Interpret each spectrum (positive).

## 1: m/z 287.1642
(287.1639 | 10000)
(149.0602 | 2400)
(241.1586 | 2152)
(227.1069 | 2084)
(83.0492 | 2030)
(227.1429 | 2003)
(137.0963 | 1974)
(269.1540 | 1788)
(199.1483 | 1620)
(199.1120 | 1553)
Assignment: Peaks explained: 241.1586 C17H21O+, 227.1069 C15H15O2+, 149.0602 C9H9O2+. Composition C18H23O3+; not identified further. Confidence 1.00. Retention 669 s.

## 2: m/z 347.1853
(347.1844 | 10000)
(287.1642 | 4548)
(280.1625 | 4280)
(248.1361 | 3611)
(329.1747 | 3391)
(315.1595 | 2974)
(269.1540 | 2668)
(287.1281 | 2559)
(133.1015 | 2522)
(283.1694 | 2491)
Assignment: Fragment formulas: 329.1747 C20H25O4+, 287.1642 C18H23O3+. Composition C20H27O5+; not identified further. Confidence 1.00. Retention 670 s.

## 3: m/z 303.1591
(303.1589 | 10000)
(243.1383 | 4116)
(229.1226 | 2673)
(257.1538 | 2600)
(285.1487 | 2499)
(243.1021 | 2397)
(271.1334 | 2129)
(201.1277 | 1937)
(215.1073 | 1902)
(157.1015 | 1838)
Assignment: Assigned ions: 257.1538 C17H21O2+, 243.1383 C16H19O2+, 229.1226 C15H17O2+. Composition C18H23O4+; not identified further. Confidence 0.99. Retention 670 s.

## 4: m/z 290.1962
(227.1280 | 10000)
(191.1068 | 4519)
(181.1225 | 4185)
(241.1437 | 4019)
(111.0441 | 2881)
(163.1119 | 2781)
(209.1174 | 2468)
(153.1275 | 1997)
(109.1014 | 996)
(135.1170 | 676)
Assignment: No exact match. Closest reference: 4-Oxododecanedioic acid, O=C(O)CCCCCCCC(=O)CCC(=O)O ([M+NH4]+ 262.1649), shifted by +28.0313 (+C2H4). Likely C14H24O5, observed as [M+NH4]+. The scaffold is a hypothesis. Retention 672 s.

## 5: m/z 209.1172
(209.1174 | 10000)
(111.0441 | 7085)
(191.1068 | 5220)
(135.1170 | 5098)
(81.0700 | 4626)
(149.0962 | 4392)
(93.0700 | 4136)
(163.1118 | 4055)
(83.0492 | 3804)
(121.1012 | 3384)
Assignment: Fragment formulas: 191.1068 C12H15O2+, 135.1170 C10H15+, 111.0441 C6H7O2+. Composition C12H17O3+; not identified further. Confidence 1.00. Possibly an in-source product of scan 4. Retention 673 s.

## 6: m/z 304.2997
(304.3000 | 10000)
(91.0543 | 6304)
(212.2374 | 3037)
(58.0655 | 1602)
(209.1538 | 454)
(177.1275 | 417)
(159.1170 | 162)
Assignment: Assigned ions: 212.2374 C14H30N+, 91.0543 C7H7+, 58.0655 C3H8N+. [M]+ of C21H38N: Benzododecinium, CCCCCCCCCCCC[N+](C)(C)Cc1ccccc1, or an isomer much like it. Confidence 0.96. Retention 674 s.
Ranked candidates for C21H38N [M]+: Benzododecinium, CCCCCCCCCCCC[N+](C)(C)Cc1ccccc1: 96%; none of these: 4%

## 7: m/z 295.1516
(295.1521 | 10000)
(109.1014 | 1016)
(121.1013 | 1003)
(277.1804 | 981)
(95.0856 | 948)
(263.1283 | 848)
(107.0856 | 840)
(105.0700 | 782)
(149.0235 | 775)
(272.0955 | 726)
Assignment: Ion C14H24NaO5+, likely [M+Na]+ of C14H24O5; structure open. Another ion of the same compound would help confirm this. Confidence 0.91. Retention 674 s.

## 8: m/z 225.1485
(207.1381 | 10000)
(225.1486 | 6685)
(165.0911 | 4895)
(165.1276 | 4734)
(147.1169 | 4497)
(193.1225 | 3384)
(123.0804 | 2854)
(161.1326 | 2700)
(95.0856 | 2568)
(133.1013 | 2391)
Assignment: Composition C13H21O3+; not identified further. Confidence 1.00. Retention 674 s.

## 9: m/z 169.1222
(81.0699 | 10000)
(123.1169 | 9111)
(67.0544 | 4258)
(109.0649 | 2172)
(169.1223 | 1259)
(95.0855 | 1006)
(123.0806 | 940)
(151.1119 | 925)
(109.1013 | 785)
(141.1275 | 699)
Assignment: Assigned ions: 123.1169 C9H15+, 123.0806 C8H11O+, 109.0649 C7H9O+, 95.0855 C7H11+, 81.0699 C6H9+, 67.0544 C5H7+. Composition C10H17O2+; not identified further. Confidence 1.00. Retention 675 s.

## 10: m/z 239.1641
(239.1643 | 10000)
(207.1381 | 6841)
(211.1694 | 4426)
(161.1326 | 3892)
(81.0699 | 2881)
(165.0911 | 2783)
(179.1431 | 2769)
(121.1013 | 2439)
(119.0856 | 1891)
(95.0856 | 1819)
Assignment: Fragments: 207.1381 C13H19O2+, 161.1326 C12H17+. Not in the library, but it fragments like Methyl jasmonate (CCC=CCC1C(=O)CCC1CC(=O)OC) offset by +14.0157 = +CH2. Formula C14H22O3, [M+H]+. The scaffold is a hypothesis. Retention 675 s.

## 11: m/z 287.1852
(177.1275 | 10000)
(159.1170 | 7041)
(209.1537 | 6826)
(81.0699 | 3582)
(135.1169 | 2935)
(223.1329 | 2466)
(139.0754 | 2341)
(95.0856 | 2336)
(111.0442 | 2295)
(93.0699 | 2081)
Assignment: Peaks explained: 209.1537 C13H21O2+, 177.1275 C12H17O+, 159.1170 C12H15+. Ion C15H27O5+, likely [M+H]+ of C15H26O5; structure open. Confidence 0.94. Retention 678 s.

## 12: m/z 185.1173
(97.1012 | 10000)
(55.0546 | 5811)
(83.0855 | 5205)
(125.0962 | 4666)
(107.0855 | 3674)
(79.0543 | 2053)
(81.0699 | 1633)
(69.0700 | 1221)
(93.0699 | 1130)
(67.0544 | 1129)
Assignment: Composition C10H17O3+; not identified further. Confidence 1.00. Retention 682 s.

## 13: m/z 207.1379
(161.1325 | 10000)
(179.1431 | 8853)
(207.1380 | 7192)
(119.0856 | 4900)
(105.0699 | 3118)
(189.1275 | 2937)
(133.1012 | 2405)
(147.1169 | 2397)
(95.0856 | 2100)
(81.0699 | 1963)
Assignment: Peaks explained: 189.1275 C13H17O+, 179.1431 C12H19O+, 161.1325 C12H17+, 133.1012 C10H13+, 119.0856 C9H11+, 105.0699 C8H9+. Composition C13H19O2+; not identified further. Confidence 1.00. Retention 683 s.

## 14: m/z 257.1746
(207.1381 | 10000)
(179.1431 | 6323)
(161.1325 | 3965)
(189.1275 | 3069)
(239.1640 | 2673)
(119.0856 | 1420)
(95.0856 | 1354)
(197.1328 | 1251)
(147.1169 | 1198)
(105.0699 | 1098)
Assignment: Peaks explained: 207.1381 C13H19O2+, 189.1275 C13H17O+, 179.1431 C12H19O+, 161.1325 C12H17+. Composition C14H25O4+; not identified further. Confidence 1.00. Retention 684 s.

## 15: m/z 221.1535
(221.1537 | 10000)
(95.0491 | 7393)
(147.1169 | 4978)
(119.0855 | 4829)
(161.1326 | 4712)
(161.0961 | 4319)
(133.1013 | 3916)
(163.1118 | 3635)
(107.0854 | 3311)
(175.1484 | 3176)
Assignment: Peaks explained: 161.1326 C12H17+, 161.0961 C11H13O+, 147.1169 C11H15+, 133.1013 C10H13+, 119.0855 C9H11+, 95.0491 C6H7O+. Composition C14H21O2+; not identified further. Confidence 1.00. Retention 685 s.

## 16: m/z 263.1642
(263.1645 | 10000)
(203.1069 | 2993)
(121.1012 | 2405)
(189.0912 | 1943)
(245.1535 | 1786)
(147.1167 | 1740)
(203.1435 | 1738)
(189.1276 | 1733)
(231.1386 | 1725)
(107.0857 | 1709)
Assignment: Peaks explained: 245.1535 C16H21O2+, 203.1435 C14H19O+, 203.1069 C13H15O2+, 189.0912 C12H13O2+, 147.1167 C11H15+, 121.1012 C9H13+. Composition C16H23O3+; not identified further. Confidence 1.00. Retention 686 s.

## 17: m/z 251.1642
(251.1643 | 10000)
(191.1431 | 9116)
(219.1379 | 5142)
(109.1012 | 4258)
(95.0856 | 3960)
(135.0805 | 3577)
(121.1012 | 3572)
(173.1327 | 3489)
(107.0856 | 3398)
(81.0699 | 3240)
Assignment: Main product ions: 219.1379 C14H19O2+, 191.1431 C13H19O+. Composition C15H23O3+; not identified further. Confidence 1.00. Retention 686 s.

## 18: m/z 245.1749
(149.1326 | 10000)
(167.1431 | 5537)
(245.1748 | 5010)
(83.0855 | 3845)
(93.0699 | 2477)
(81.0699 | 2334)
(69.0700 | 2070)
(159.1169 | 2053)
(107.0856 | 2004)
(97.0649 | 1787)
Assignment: Fragment formulas: 167.1431 C11H19O+, 149.1326 C11H17+, 83.0855 C6H11+. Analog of Dodecanedioic acid (O=C(O)CCCCCCCCCCC(=O)O); mass difference +14.0157, +CH2. Formula C13H24O4, [M+H]+. Suggests one more CH2 (methylated form or homolog). Retention 689 s.

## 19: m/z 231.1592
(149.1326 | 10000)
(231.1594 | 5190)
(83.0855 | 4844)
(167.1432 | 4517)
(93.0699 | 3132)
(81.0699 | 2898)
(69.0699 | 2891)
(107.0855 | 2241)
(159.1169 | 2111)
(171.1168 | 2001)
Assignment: Main product ions: 167.1432 C11H19O+, 149.1326 C11H17+, 93.0699 C7H9+, 83.0855 C6H11+. Neutral formula C12H22O4 ([M+H]+); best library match Dodecanedioic acid, SMILES O=C(O)CCCCCCCCCCC(=O)O. Shorthand FA 12:1;O2. Chain isomers are possible. Retention 691 s.

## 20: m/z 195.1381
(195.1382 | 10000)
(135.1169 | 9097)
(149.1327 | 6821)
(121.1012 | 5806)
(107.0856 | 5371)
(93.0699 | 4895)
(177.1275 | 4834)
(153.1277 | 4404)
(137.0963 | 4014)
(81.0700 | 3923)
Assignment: Peaks explained: 149.1327 C11H17+, 135.1169 C10H15+, 121.1012 C9H13+, 107.0856 C8H11+. Composition C12H19O2+; not identified further. Confidence 1.00. Retention 692 s.

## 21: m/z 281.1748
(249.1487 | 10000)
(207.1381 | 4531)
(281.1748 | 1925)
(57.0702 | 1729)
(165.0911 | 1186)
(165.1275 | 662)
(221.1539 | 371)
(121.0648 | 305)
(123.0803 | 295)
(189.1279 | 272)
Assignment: Fragment formulas: 249.1487 C15H21O3+, 207.1381 C13H19O2+. Level 3: related to the [M+H]+ ion of Methyl jasmonate, CCC=CCC1C(=O)CCC1CC(=O)OC, with +C3H4O (+56.0262 Da). So [M+H]+ of C16H24O4. The link is tentative. Retention 692 s.

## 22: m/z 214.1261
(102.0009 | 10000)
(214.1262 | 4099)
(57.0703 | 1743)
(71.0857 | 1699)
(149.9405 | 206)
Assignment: Peaks explained: 102.0009 C3H4NOS+, 71.0857 C5H11+, 57.0703 C4H9+. C11H19NOS, seen as [M+H]+; assigned to Octhilinone, CCCCCCCCn1sccc1=O. Confidence 0.97. Retention 694 s.
Ranked candidates for C11H19NOS [M+H]+: Octhilinone, CCCCCCCCn1sccc1=O: 97%; none of these: 3%

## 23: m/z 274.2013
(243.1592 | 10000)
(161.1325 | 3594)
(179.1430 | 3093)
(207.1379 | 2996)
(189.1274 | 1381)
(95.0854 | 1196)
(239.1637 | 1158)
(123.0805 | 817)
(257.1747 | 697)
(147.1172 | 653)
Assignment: Main product ions: 243.1592 C13H23O4+, 207.1379 C13H19O2+, 189.1274 C13H17O+, 179.1430 C12H19O+, 161.1325 C12H17+, 95.0854 C7H11+. Composition C14H28NO4+; not identified further. Confidence 1.00. Retention 695 s.

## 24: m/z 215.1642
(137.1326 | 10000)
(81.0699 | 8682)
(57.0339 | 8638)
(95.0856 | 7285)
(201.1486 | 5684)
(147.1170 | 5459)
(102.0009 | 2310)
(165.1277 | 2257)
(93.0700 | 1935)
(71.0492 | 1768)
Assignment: Ion C12H23O3+, likely [M+H]+ of C12H22O3; structure open. Confidence 0.99. Retention 697 s.

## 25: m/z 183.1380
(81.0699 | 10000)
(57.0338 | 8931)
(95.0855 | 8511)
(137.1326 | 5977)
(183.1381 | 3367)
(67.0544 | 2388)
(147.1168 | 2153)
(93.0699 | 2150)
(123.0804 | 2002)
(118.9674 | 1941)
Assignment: Composition C11H19O2+; not identified further. Confidence 1.00. Retention 697 s.

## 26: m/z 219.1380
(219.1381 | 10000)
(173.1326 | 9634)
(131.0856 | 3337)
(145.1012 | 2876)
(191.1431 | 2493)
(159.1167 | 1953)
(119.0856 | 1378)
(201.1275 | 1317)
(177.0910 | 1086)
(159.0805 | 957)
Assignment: Assigned ions: 191.1431 C13H19O+, 173.1326 C13H17+, 159.1167 C12H15+, 145.1012 C11H13+, 131.0856 C10H11+, 119.0856 C9H11+. Composition C14H19O2+; not identified further. Confidence 1.00. Retention 699 s.

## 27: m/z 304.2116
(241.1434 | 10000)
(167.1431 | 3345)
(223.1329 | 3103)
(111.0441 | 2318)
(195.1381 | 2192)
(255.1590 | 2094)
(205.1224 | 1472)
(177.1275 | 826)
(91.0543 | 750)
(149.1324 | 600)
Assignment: Composition C15H30NO5+; not identified further. Confidence 1.00. Retention 700 s.

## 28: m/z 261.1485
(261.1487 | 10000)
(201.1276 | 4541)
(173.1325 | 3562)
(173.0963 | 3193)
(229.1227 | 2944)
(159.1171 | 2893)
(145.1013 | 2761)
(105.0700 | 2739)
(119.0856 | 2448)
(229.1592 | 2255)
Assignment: Main product ions: 201.1276 C14H17O+, 173.1325 C13H17+, 173.0963 C12H13O+. Composition C16H21O3+; not identified further. Confidence 1.00. Retention 701 s.

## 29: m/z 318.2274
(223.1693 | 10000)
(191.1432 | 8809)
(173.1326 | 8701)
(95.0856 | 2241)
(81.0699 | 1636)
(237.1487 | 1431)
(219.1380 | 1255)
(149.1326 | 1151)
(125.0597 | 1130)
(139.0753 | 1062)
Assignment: Peaks explained: 223.1693 C14H23O2+, 191.1432 C13H19O+. Composition C16H32NO5+; not identified further. Confidence 1.00. Retention 701 s.

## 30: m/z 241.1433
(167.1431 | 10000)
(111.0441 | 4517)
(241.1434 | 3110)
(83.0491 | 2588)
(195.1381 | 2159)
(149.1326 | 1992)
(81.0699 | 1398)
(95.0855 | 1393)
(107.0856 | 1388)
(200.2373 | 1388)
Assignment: Peaks explained: 195.1381 C12H19O2+, 167.1431 C11H19O+, 111.0441 C6H7O2+, 83.0491 C5H7O+. Composition C13H21O4+; not identified further. Possibly formed in the source. Confidence 0.97. Possibly an in-source product of scan 27. Retention 701 s.

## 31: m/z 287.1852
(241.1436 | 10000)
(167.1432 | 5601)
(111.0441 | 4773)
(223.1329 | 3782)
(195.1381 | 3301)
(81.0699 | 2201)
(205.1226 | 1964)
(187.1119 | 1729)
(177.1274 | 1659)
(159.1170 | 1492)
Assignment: Fragments: 241.1436 C13H21O4+, 167.1432 C11H19O+. Ion C15H27O5+, likely [M+H]+ of C15H26O5; structure open. Confidence 0.97. Retention 702 s.

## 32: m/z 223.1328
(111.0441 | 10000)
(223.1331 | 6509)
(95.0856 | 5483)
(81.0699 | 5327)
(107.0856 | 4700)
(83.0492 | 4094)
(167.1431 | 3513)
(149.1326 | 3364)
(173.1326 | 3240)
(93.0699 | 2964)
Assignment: Fragment formulas: 111.0441 C6H7O2+, 107.0856 C8H11+, 95.0856 C7H11+, 81.0699 C6H9+. Composition C13H19O3+; not identified further. Possibly formed in the source. Confidence 1.00. Possibly an in-source product of scan 27. Retention 703 s.

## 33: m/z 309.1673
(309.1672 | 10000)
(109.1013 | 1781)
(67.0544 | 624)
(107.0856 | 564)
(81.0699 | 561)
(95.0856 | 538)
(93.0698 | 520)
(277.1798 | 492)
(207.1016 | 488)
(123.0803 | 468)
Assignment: Ion C15H26NaO5+, likely [M+Na]+ of C15H26O5; structure open. Another ion of the same compound would help confirm this. Confidence 0.92. Retention 703 s.

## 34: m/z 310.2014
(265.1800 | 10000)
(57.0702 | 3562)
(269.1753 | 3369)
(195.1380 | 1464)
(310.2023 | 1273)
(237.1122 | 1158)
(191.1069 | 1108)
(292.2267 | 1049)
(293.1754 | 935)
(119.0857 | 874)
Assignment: Peaks explained: 265.1800 C16H25O3+, 57.0702 C4H9+. Composition C17H28NO4+; not identified further. Confidence 0.99. Retention 707 s.

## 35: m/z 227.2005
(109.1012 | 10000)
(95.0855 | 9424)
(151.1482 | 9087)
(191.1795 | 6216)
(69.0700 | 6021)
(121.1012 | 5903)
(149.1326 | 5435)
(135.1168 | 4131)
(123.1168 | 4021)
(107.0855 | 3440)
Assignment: Main product ions: 191.1795 C14H23+, 151.1482 C11H19+, 109.1012 C8H13+, 95.0855 C7H11+. Ion C14H27O2+, likely [M+H]+ of C14H26O2; structure open. Confidence 0.95. Retention 707 s.

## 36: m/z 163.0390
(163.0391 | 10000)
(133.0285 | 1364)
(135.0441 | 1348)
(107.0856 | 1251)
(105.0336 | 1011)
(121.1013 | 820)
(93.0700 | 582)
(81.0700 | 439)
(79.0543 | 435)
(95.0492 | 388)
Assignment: Main product ions: 135.0441 C8H7O2+, 133.0285 C8H5O2+, 105.0336 C7H5O+, 79.0543 C6H7+. Composition C9H7O3+; not identified further. Confidence 0.99. Retention 710 s.

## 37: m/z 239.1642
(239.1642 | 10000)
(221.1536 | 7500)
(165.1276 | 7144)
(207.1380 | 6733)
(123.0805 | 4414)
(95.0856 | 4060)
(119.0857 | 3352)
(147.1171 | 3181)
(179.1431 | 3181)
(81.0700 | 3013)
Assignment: Assigned ions: 221.1536 C14H21O2+, 165.1276 C11H17O+. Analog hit: Methyl jasmonate | CCC=CCC1C(=O)CCC1CC(=O)OC | [M+H]+ | delta +14.0157 | +CH2. Likely C14H22O3, observed as [M+H]+. The formula is firmer than the structure. Retention 712 s.

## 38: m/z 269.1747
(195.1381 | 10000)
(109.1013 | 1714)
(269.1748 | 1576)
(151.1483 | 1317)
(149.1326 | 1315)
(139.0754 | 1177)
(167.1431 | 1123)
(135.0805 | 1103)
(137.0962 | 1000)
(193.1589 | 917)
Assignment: Assigned ions: 195.1381 C12H19O2+, 151.1483 C11H19+, 149.1326 C11H17+, 109.1013 C8H13+. Composition C15H25O4+; not identified further. Possibly formed in the source. Confidence 1.00. Retention 712 s.

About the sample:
Listed for the study as a whole: Synechococcus, environmental samples
Instrument: Q Exactive
Preparation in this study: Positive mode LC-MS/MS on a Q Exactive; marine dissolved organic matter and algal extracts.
Method: positive mode MS/MS, Q Exactive
Data set: DOM Interlab-LCMS 2021 - lab22
